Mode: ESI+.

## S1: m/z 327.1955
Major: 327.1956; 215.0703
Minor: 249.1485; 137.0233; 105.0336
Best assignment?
Ion formula C21H27O3+; adduct and structure open. Likely class: Benzene and substituted derivatives. RT = 31.1 min.
Peak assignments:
- 327.1956 = C21H27O3+ precursor
- 249.1485 = C15H21O3+
- 215.0703 = C13H11O3+
- 137.0233 = C7H5O3+
- 105.0336 = C7H5O+

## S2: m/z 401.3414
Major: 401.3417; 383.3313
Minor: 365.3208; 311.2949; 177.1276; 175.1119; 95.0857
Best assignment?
Ion formula C27H45O2+; adduct and structure open. Likely class: Steroids and steroid derivatives. RT = 31.1 min.
Peak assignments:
- 401.3417 = C27H45O2+ precursor
- 383.3313 = C27H43O+
- 365.3208 = C27H41+
- 311.2949 = C20H39O2+
- 177.1276 = C12H17O+
- 175.1119 = C12H15O+
- 95.0857 = C7H11+

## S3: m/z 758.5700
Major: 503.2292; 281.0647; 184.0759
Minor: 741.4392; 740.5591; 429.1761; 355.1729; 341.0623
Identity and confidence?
Likely formula C42H80NO8P ([M+H]+, ion C42H81NO8P+). Likely class: Glycerophospholipids. RT = 32.0 min.
Peak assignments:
- 740.5591 = C42H79NO7P+
- 184.0759 = C12H10NO+

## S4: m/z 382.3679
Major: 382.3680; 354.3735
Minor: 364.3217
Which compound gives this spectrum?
Ion formula C24H48NO2+; adduct and structure open. RT = 30.9 min.
Peak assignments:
- 382.3680 = C24H48NO2+ precursor
- 354.3735 = C23H48NO+

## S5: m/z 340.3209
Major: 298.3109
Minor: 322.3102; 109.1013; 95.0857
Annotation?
Ion formula C21H42NO2+; adduct and structure open. RT = 30.3 min.
Peak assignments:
- 322.3102 = C21H40NO+
- 298.3109 = C19H40NO+
- 109.1013 = C8H13+
- 95.0857 = C7H11+

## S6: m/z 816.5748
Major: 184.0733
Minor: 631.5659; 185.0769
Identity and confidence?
Lipid PS 38:2 (C44H82NO10P, [M+H]+); chains and positions are not fixed. RT = 28.7 min.
Peak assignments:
- 631.5659 = C41H75O4+
- 184.0733 = C5H15NO4P+

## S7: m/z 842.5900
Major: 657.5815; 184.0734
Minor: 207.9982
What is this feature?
[M+H]+ of PS 40:3, C46H84NO10P (rule-based lipid annotation). RT = 29.1 min.
Peak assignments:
- 657.5815 = C43H77O4+

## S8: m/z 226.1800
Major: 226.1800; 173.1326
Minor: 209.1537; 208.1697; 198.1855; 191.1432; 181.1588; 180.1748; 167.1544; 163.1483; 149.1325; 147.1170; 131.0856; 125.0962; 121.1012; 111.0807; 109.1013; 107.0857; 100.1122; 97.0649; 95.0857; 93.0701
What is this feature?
Ion formula C13H24NO2+; adduct and structure open. RT = 28.7 min.
Peak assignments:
- 226.1800 = C13H24NO2+ precursor
- 209.1537 = C13H21O2+
- 208.1697 = C13H22NO+
- 198.1855 = C12H24NO+
- 191.1432 = C13H19O+
- 181.1588 = C12H21O+
- 180.1748 = C12H22N+
- 173.1326 = C13H17+
- 163.1483 = C12H19+
- 149.1325 = C11H17+
- 147.1170 = C11H15+
- 131.0856 = C10H11+
- 125.0962 = C8H13O+
- 121.1012 = C9H13+
- 111.0807 = C7H11O+
- 109.1013 = C8H13+
- 107.0857 = C8H11+
- 100.1122 = C6H14N+
- 97.0649 = C6H9O+
- 95.0857 = C7H11+
- 93.0701 = C7H9+

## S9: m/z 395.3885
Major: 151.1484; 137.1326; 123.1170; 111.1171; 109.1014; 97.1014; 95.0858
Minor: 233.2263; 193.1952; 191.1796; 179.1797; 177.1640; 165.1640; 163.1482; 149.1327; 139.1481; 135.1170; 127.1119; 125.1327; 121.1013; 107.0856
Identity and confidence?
Likely formula C26H50O2 ([M+H]+, ion C26H51O2+). RT = 31.7 min.
Peak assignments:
- 193.1952 = C14H25+
- 191.1796 = C14H23+
- 179.1797 = C13H23+
- 177.1640 = C13H21+
- 165.1640 = C12H21+
- 163.1482 = C12H19+
- 151.1484 = C11H19+
- 149.1327 = C11H17+
- 139.1481 = C10H19+
- 137.1326 = C10H17+
- 135.1170 = C10H15+
- 127.1119 = C8H15O+
- 125.1327 = C9H17+
- 123.1170 = C9H15+
- 121.1013 = C9H13+
- 111.1171 = C8H15+
- 109.1014 = C8H13+
- 107.0856 = C8H11+
- 97.1014 = C7H13+
- 95.0858 = C7H11+

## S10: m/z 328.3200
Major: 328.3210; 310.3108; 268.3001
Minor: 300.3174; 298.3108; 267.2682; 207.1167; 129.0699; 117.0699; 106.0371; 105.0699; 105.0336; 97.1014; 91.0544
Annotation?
Likely formula C20H41NO2 ([M+H]+, ion C20H42NO2+). RT = 29.5 min.
Chance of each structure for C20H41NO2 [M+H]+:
- N-[(2S,3R)-3-hydroxyoctadecan-2-yl]acetamide, CCCCCCCCCCCCCCCC(O)C(C)NC(C)=O 0.10
- N-(18-hydroxyoctadecyl)acetamide, CC(=O)NCCCCCCCCCCCCCCCCCCO 0.07
- NAE 18:0, CCCCCCCCCCCCCCCCCC(=O)NCCO 0.04
- other 0.79
Peak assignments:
- 328.3210 = C20H42NO2+ precursor
- 310.3108 = C20H40NO+
- 298.3108 = C19H40NO+
- 268.3001 = C18H38N+
- 267.2682 = C18H35O+
- 105.0699 = C8H9+
- 97.1014 = C7H13+
- 91.0544 = C7H7+

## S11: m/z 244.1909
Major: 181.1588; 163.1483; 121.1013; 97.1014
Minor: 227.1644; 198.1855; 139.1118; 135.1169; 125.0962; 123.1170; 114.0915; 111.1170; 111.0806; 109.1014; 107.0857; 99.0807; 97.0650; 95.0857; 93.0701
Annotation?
Ion formula C13H26NO3+; adduct and structure open. RT = 30.6 min.
Peak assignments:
- 227.1644 = C13H23O3+
- 198.1855 = C12H24NO+
- 181.1588 = C12H21O+
- 163.1483 = C12H19+
- 139.1118 = C9H15O+
- 135.1169 = C10H15+
- 125.0962 = C8H13O+
- 123.1170 = C9H15+
- 121.1013 = C9H13+
- 114.0915 = C6H12NO+
- 111.1170 = C8H15+
- 111.0806 = C7H11O+
- 109.1014 = C8H13+
- 107.0857 = C8H11+
- 99.0807 = C6H11O+
- 97.1014 = C7H13+
- 97.0650 = C6H9O+
- 95.0857 = C7H11+
- 93.0701 = C7H9+

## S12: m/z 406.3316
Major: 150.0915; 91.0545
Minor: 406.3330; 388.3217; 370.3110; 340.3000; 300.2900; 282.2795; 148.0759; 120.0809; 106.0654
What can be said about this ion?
Likely formula C25H43NO3 ([M+H]+, ion C25H44NO3+). RT = 32.1 min.
Chance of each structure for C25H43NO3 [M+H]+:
- 2-(benzylideneamino)octadecane-1,3,4-triol, CCCCCCCCCCCCCCC(O)C(O)C(CO)N=Cc1ccccc1 0.21
- N-[(1S,2S)-1,3-dihydroxy-1-phenylpropan-2-yl]hexadecanamide, CCCCCCCCCCCCCCCC(=O)NC(CO)C(O)c1ccccc1 0.05
- 4-(hydroxymethyl)-2-phenyl-6-tetradecyl-1,3-oxazinan-5-ol, CCCCCCCCCCCCCCC1OC(c2ccccc2)NC(CO)C1O 0.04
- other 0.70
Peak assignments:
- 406.3330 = C25H44NO3+ precursor
- 388.3217 = C25H42NO2+
- 370.3110 = C25H40NO+
- 340.3000 = C24H38N+
- 300.2900 = C18H38NO2+
- 282.2795 = C18H36NO+
- 150.0915 = C9H12NO+
- 148.0759 = C9H10NO+
- 120.0809 = C8H10N+
- 106.0654 = C7H8N+
- 91.0545 = C7H7+

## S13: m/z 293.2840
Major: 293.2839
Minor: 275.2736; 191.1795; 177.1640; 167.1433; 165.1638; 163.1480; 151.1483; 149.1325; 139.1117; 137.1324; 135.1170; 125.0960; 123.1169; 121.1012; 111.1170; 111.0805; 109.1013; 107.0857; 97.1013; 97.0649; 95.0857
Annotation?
Ion formula C20H37O+; adduct and structure open. RT = 29.9 min.
Peak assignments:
- 293.2839 = C20H37O+ precursor
- 275.2736 = C20H35+
- 191.1795 = C14H23+
- 177.1640 = C13H21+
- 167.1433 = C11H19O+
- 165.1638 = C12H21+
- 163.1480 = C12H19+
- 151.1483 = C11H19+
- 149.1325 = C11H17+
- 139.1117 = C9H15O+
- 137.1324 = C10H17+
- 135.1170 = C10H15+
- 125.0960 = C8H13O+
- 123.1169 = C9H15+
- 121.1012 = C9H13+
- 111.1170 = C8H15+
- 111.0805 = C7H11O+
- 109.1013 = C8H13+
- 107.0857 = C8H11+
- 97.1013 = C7H13+
- 97.0649 = C6H9O+
- 95.0857 = C7H11+

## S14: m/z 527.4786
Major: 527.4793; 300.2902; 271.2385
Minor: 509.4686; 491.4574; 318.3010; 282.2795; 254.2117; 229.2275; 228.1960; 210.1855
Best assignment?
Likely formula C31H62N2O4 ([M+H]+, ion C31H63N2O4+). RT = 28.9 min.
Peak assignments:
- 527.4793 = C31H63N2O4+ precursor
- 509.4686 = C31H61N2O3+
- 491.4574 = C31H59N2O2+
- 318.3010 = C18H40NO3+
- 300.2902 = C18H38NO2+
- 282.2795 = C18H36NO+
- 271.2385 = C15H31N2O2+
- 254.2117 = C15H28NO2+
- 229.2275 = C13H29N2O+
- 228.1960 = C13H26NO2+
- 210.1855 = C13H24NO+

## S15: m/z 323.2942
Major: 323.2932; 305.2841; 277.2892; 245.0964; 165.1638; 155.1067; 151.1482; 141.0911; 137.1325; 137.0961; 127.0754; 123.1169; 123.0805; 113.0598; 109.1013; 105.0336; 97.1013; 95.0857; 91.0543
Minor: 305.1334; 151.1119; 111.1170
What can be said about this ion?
Likely formula C21H38O2 ([M+H]+, ion C21H39O2+). RT = 29.8 min.
Peak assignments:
- 323.2932 = C21H39O2+ precursor
- 305.2841 = C21H37O+
- 277.2892 = C20H37+
- 165.1638 = C12H21+
- 155.1067 = C9H15O2+
- 151.1482 = C11H19+
- 151.1119 = C10H15O+
- 141.0911 = C8H13O2+
- 137.1325 = C10H17+
- 137.0961 = C9H13O+
- 127.0754 = C7H11O2+
- 123.1169 = C9H15+
- 123.0805 = C8H11O+
- 113.0598 = C6H9O2+
- 111.1170 = C8H15+
- 109.1013 = C8H13+
- 97.1013 = C7H13+
- 95.0857 = C7H11+
- 91.0543 = C7H7+

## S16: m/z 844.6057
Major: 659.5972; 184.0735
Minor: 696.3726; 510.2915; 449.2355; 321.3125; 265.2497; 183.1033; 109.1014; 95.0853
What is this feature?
Fragments are those of a phosphatidylserine. Mass fits PS 40:2, C46H86NO10P, as [M+H]+. RT = 28.9 min.
Peak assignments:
- 659.5972 = C43H79O4+
- 109.1014 = C8H13+
- 95.0853 = C7H11+

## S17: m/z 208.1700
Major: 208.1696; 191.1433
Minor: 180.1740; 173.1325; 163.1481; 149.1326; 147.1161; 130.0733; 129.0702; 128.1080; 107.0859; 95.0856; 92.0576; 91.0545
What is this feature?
Ion formula C13H22NO+; adduct and structure open. RT = 29.1 min.
Peak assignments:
- 208.1696 = C13H22NO+ precursor
- 191.1433 = C13H19O+
- 180.1740 = C12H22N+
- 173.1325 = C13H17+
- 163.1481 = C12H19+
- 149.1326 = C11H17+
- 147.1161 = C11H15+
- 128.1080 = C7H14NO+
- 107.0859 = C8H11+
- 95.0856 = C7H11+
- 91.0545 = C7H7+

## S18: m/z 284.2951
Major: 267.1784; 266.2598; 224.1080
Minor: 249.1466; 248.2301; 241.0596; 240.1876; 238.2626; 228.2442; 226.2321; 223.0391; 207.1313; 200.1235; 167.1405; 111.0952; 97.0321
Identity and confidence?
Ion formula C18H38NO+; adduct and structure open. RT = 29.5 min

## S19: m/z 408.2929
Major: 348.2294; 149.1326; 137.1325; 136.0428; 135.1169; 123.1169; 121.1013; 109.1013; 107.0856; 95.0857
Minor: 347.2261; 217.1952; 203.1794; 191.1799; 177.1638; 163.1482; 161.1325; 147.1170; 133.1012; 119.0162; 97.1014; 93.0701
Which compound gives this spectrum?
Likely formula C24H41NO2S ([M+H]+, ion C24H42NO2S+). Likely class: Prenol lipids. RT = 30.3 min.
Chance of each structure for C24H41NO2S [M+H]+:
- COC(=O)C(N)CSCC=C(C)CCC=C(C)CCC=C(C)CCC=C(C)C 0.33
- COC(=O)C(CS)NCC=C(C)CCC=C(C)CCC=C(C)CCC=C(C)C 0.05
- COC(=O)C(N)CSC(C=C(C)CCC=C(C)C)CC=C(C)CCC=C(C)C 0.03
- other 0.59
Peak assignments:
- 347.2261 = C21H33NOS+•
- 217.1952 = C16H25+
- 203.1794 = C15H23+
- 191.1799 = C14H23+
- 177.1638 = C13H21+
- 163.1482 = C12H19+
- 161.1325 = C12H17+
- 149.1326 = C11H17+
- 147.1170 = C11H15+
- 137.1325 = C10H17+
- 136.0428 = C4H10NO2S+
- 135.1169 = C10H15+
- 133.1012 = C10H13+
- 123.1169 = C9H15+
- 121.1013 = C9H13+
- 119.0162 = C4H7O2S+
- 109.1013 = C8H13+
- 107.0856 = C8H11+
- 97.1014 = C7H13+
- 95.0857 = C7H11+
- 93.0701 = C7H9+

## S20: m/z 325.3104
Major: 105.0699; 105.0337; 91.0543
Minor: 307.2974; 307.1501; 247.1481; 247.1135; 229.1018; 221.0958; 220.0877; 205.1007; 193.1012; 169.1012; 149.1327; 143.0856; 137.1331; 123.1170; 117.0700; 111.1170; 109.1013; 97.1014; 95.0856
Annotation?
Ion formula C21H41O2+; adduct and structure open. RT = 32.4 min.
Peak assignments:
- 149.1327 = C11H17+
- 137.1331 = C10H17+
- 123.1170 = C9H15+
- 111.1170 = C8H15+
- 109.1013 = C8H13+
- 105.0699 = C8H9+
- 97.1014 = C7H13+
- 95.0856 = C7H11+
- 91.0543 = C7H7+

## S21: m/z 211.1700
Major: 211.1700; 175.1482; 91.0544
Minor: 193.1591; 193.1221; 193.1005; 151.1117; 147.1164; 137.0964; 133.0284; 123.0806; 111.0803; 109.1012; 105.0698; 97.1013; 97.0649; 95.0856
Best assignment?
Likely formula C13H22O2 ([M+H]+, ion C13H23O2+). RT = 29.1 min.
Peak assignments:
- 211.1700 = C13H23O2+ precursor
- 193.1591 = C13H21O+
- 175.1482 = C13H19+
- 151.1117 = C10H15O+
- 147.1164 = C11H15+
- 137.0964 = C9H13O+
- 123.0806 = C8H11O+
- 111.0803 = C7H11O+
- 109.1012 = C8H13+
- 105.0698 = C8H9+
- 97.1013 = C7H13+
- 97.0649 = C6H9O+
- 95.0856 = C7H11+
- 91.0544 = C7H7+

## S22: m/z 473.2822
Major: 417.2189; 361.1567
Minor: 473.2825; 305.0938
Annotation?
Likely formula C28H41O4P ([M+H]+, ion C28H42O4P+). Likely class: Organic phosphoric acids and derivatives. RT = 31.7 min.
Chance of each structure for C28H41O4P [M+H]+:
- CC(C)(C)c1cc2c(c(C(C)(C)C)c1)OP(=O)(O)Oc1c-2cc(C(C)(C)C)cc1C(C)(C)C 0.49
- CCCc1cc2c(c(C(C)(C)C)c1)OP(=O)(O)Oc1c(cc(CCC)cc1C(C)(C)C)CC2 0.03
- other 0.48
Peak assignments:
- 473.2825 = C28H42O4P+ precursor
- 417.2189 = C24H34O4P+
- 361.1567 = C20H26O4P+
- 305.0938 = C16H18O4P+

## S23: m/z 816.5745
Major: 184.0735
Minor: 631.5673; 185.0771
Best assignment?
Lipid PS 38:2 (C44H82NO10P, [M+H]+); chains and positions are not fixed. RT = 29.8 min.
Peak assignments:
- 631.5673 = C41H75O4+
- 184.0735 = C5H15NO4P+

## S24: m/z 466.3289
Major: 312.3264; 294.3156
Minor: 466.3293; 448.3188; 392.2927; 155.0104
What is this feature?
Likely formula C23H48NO6P ([M+H]+, ion C23H49NO6P+). Likely class: Glycerophospholipids. RT = 28.7 min.
Peak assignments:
- 466.3293 = C23H49NO6P+ precursor
- 448.3188 = C23H47NO5P+
- 392.2927 = C20H43NO4P+
- 312.3264 = C20H42NO+
- 294.3156 = C20H40N+
- 155.0104 = C3H8O5P+

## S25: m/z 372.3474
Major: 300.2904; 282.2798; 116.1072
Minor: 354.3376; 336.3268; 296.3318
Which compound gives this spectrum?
Likely formula C22H45NO3 ([M+H]+, ion C22H46NO3+). RT = 31.9 min.
Peak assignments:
- 354.3376 = C22H44NO2+
- 336.3268 = C22H42NO+
- 300.2904 = C18H38NO2+
- 296.3318 = C20H42N+
- 282.2798 = C18H36NO+
- 116.1072 = C6H14NO+

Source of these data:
Sample origin: Homo sapiens
Mass spectrometer: LTQ Orbitrap Velos
Extract: MPLEx chloroform/methanol, lipid phase
Method: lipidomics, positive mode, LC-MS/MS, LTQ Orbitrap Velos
Material: primary human airway epithelial cells
Treatment: icMERS-CoV infection
Time: 36 h
Study: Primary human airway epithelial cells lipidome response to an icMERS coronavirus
